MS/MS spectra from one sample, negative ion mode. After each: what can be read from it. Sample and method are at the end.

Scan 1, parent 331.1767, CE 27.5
59.0139/999 [C2H3O2-] 61.9883/58 71.0138/56 [C3H3O2-] 85.0295/38 87.0085/29
175.9066/29 294.7323/28
Interpretation: C16H27O7-; most likely C16H28O7 as [M-H]-. No structure assigned. (p = 0.95).

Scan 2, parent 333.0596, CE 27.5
78.9590/999 [O3P-] 333.0595/768 [precursor] 152.9959/708 [C3H6O5P-] 241.0121/349 [C6H10O8P- loss of C3H8O3] 96.9696/215 [H2O4P-]
171.0064/101 [C3H8O6P-] 259.0230/21
Interpretation: C9H18O11P-; most likely C9H19O11P as [M-H]-. No structure assigned. Class: Glycerophospholipids. (p = 0.99).
Structure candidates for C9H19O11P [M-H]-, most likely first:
  Glycerylphosphoinositol, O=P(O)(OCC(O)CO)OC1C(O)C(O)C(O)C(O)C1O: 49%
  O=P(O)(OCC(O)CO)OC1OC(CO)C(O)C(O)C1O: 7%
  O=P(O)(OC(CO)CO)OC1C(O)C(O)C(O)C(O)C1O (in silico): 3%
  something else: 41%

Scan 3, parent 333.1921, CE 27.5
59.0139/999 [C2H3O2-] 71.0138/70 [C3H3O2-] 101.0244/67 [C4H5O3-] 291.1814/58 [C14H27O6- loss of C2H2O] 85.0295/56 [C4H5O2-]
61.9883/50 73.0294/31 113.0247/27 83.0139/24
Interpretation: C16H29O7-; most likely C16H30O7 as [M-H]-. No structure assigned. Class: Fatty Acyls. (p = 0.95).

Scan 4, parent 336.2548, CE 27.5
336.2548/999 [precursor] 318.2444/321 [C20H32NO2- loss of H2O] 305.2124/161 [C19H29O3- loss of CH5N] 165.0922/75 [C10H13O2-] 123.0452/69 [C7H7O2-]
59.0139/53 [C2H3O2-] 85.0658/23 [C5H9O-] 78.9590/21 92.1177/20 235.1680/19
139.0407/16 [C7H7O3-] 61.9883/15 151.0771/12 65.9660/11 75.0081/11
53.0126/10
Interpretation: C20H34NO3-; most likely C20H35NO3 as [M-H]-. No structure assigned. (p = 0.94).
Structure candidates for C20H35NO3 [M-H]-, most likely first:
  CNCC(=CCCC(=O)O)CCCCCCCC1C=C(CO)CC1 (in silico): 8%
  20-amino-19-oxoicosa-9,12-dienoic acid, NCC(=O)CCCCCC=CCC=CCCCCCCCC(=O)O: 5%
  something else: 87%

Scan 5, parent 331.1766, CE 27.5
59.0139/999 [C2H3O2-] 71.0138/105 [C3H3O2-] 101.0242/65 [C4H5O3-] 85.0295/59 [C4H5O2-] 73.0293/43 [C3H5O2-]
289.1665/42 113.0245/32 161.0458/32
Interpretation: C16H27O7-; most likely C16H28O7 as [M-H]-. No structure assigned. (p = 0.97).

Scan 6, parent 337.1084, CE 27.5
148.0165/999 149.0244/637 [C8H5O3-] 319.0981/566 [C20H15O4- loss of H2O] 337.1083/266 [precursor] 187.0769/195 [C12H11O2-]
121.0293/169 [C7H5O2-] 215.0716/116 [C13H11O3-] 291.1036/81 214.0649/48 123.0451/40 [C7H7O2-]
107.0502/34 109.0294/33 161.0238/29 269.1184/28 185.0592/27
318.0879/27 175.0764/24 192.0515/21
Interpretation: The ion is C20H17O5-. (p = 1.00).

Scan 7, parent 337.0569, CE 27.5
85.0294/999 [C4H5O2-] 145.0295/523 [C9H5O2-] 147.0299/393 [C5H7O5-] 119.0503/117 [C8H7O-] 57.0345/112 [C3H5O-]
96.9599/92 117.0346/89 [C8H5O-] 71.0138/86 [C3H3O2-] 163.0401/84 [C9H7O3-] 293.0665/83 [C14H13O7- loss of CO2]
59.0138/77 [C2H3O2-] 72.9930/75 [C2HO3-] 156.0666/38 55.0188/36 129.0194/34
84.0216/29 83.0137/22
Interpretation: C15H13O9-; most likely C15H14O9 as [M-H]-. No structure assigned. (p = 0.97).
Structure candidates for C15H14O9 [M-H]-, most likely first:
  O=C(C=Cc1ccc(O)cc1)OC(C(=O)O)C1OC(=O)C(O)C1O (in silico): 7%
  O=C(O)CC(C(=O)O)C(OC(=O)C=Cc1ccc(O)cc1)C(=O)O: 4%
  O=C(O)CC(CC(=O)O)(OC(=O)C=Cc1ccc(O)cc1)C(=O)O (in silico): 4%
  something else: 85%

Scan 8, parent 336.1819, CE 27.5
88.0404/999 [C3H6NO2-] 336.1821/597 [precursor] 108.0456/445 [C6H6NO-] 58.0298/246 [C2H4NO-] 115.0036/209 [C4H3O4-]
292.1920/192 [C17H26NO3- loss of CO2] 71.0138/175 [C3H3O2-] 221.1549/175 [C14H21O2-] 81.0347/102 [C5H5O-] 260.1659/61 [C16H22NO2- loss of C2H4O3]
152.0356/58 [C7H6NO3-] 132.0300/57 [C4H6NO4-] 167.0351/52 [C8H7O4-] 59.0139/39 220.1705/34
96.9929/21 135.0090/21
Interpretation: C18H26NO5-; most likely C18H27NO5 as [M-H]-. No structure assigned. Class: Carboxylic acids and derivatives. (p = 0.98).

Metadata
Study organism: Glycine max
Mass spectrometer: Q Exactive
Data set: Reference metabolome of Glycine max, several tissues, redundant spectra removed
